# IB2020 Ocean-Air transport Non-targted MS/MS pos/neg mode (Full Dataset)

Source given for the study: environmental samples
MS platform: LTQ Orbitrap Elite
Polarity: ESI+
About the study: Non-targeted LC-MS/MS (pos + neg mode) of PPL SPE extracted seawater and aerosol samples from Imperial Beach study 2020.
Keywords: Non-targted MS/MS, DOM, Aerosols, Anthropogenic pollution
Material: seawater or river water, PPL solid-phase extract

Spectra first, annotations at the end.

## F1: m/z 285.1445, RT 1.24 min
197.0914   35 = C9H13N2O3+ (C4H8O2 lost)
225.0924   11
226.1302   51 = C11H18N2O3+•
239.1052   20
241.0811   38 = C10H13N2O5+ (C3H8 lost)
245.1128   36
267.0972   16
267.1329   22 = C13H19N2O4+ (H2O lost)
270.1203   119 = C12H18N2O5+•
285.1435   999 = C13H21N2O5+ (precursor)
## F2: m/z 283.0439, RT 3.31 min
159.0676   21
237.9858   368 = C10H9BrNO+ (C2H7N lost)
283.0435   999 = C12H16BrN2O+ (precursor)
## F3: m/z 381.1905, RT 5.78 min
131.0698   201 = C6H11O3+
165.0904   280 = C10H13O2+
193.1216   180 = C12H17O2+
235.1314   190 = C14H19O3+
303.1574   278 = C18H23O4+ (C2H6O3 lost)
317.1738   291 = C19H25O4+ (CH2O2 + H2O lost)
335.1841   241 = C19H27O5+ (CH2O2 lost)
363.1413   240
363.1817   266
381.1885   999 = C20H29O7+ (precursor)
## F4: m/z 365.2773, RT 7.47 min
107.0850   41 = C8H11+
125.0956   164 = C8H13O+
126.0520   425 = C4H9NNaO2+
240.2315   181 = C15H30NO+
262.2133   766 = C15H29NNaO+
307.2710   852 = C17H36N2NaO+ (C2H2O2 lost)
365.2754   999 = C19H38N2NaO3+ (precursor)
## F5: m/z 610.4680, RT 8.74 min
170.1171   289 = C9H16NO2+
280.2266   67 = C17H30NO2+
295.2260   58 = C18H31O3+
298.2371   117 = C17H32NO3+
308.2212   97 = C18H30NO3+
326.2317   282 = C18H32NO4+
556.4333   53 = C35H58NO4+ (3 H2O lost)
574.4447   302 = C35H60NO5+ (2 H2O lost)
592.4556   717 = C35H62NO6+ (H2O lost)
610.4658   999 = C35H64NO7+ (precursor)
## F6: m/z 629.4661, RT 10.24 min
250.2157   237 = C16H28NO+
262.2523   743 = C18H32N+
304.2625   46 = C20H34NO+
470.4343   999 = C32H56NO+
488.4449   380 = C32H58NO2+
## F7: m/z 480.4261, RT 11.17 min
57.0695   94 = C4H9+
71.0851   195 = C5H11+
85.1006   203 = C6H13+
89.0592   999
107.0697   87 = C4H11O3+
133.0853   868
151.0960   117 = C6H15O4+
177.1116   144
195.1224   74 = C8H19O5+
239.1481   263 = C10H23O6+

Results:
F1 (285.1445): Tentative: Palythene (C13H20N2O5, [M+H]+), CC=CNC1=C(OC)C(=NCC(=O)O)CC(O)(CO)C1, or a close isomer. The isomer CCC=NC1=C(OC)C(=NCC(=O)O)CC(O)(CO)C1 fits about as well.
F2 (283.0439): Likely formula C12H15BrN2O ([M+H]+, ion C12H16BrN2O+).
Structure candidates for C12H15BrN2O [M+H]+, most likely first: 6-bromo-3-[2-(dimethylamino)ethyl]-1H-indol-4-ol, CN(C)CCc1c[nH]c2cc(Br)cc(O)c12: 7% | 2-bromo-3-[2-(dimethylamino)ethyl]-1H-indol-4-ol, CN(C)CCc1c(Br)[nH]c2cccc(O)c12: 7% | CN(C)CCc1c[nH]c2cc(Br)c(O)cc12 (in silico): 5% | other: 81%
F3 (381.1905): Likely formula C20H28O7 ([M+H]+, ion C20H29O7+).
F4 (365.2773): [M+Na]+ of C19H38N2O3: Lauramidopropyl betaine, CCCCCCCCCCCC(=O)NCCC[N+](C)(C)CC(=O)[O-], or an isomer much like it. Class: Carboxylic acids and derivatives.
Structure candidates for C19H38N2O3 [M+Na]+, most likely first: Lauramidopropyl betaine, CCCCCCCCCCCC(=O)NCCC[N+](C)(C)CC(=O)[O-]: 93% | other: 7%
F5 (610.4680): Composition C35H64NO7+; not identified further.
F6 (629.4661): Likely formula C34H65N2O6P ([M+H]+, ion C34H66N2O6P+). Class: Organic phosphoric acids and derivatives.
F7 (480.4261): Likely formula C26H54O6 ([M+NH4]+, ion C26H58NO6+).
Structure candidates for C26H54O6 [M+NH4]+, most likely first: 2-[2-[2-[2-(2-hexadecoxyethoxy)ethoxy]ethoxy]ethoxy]ethanol, CCCCCCCCCCCCCCCCOCCOCCOCCOCCOCCO: 48% | other: 52%
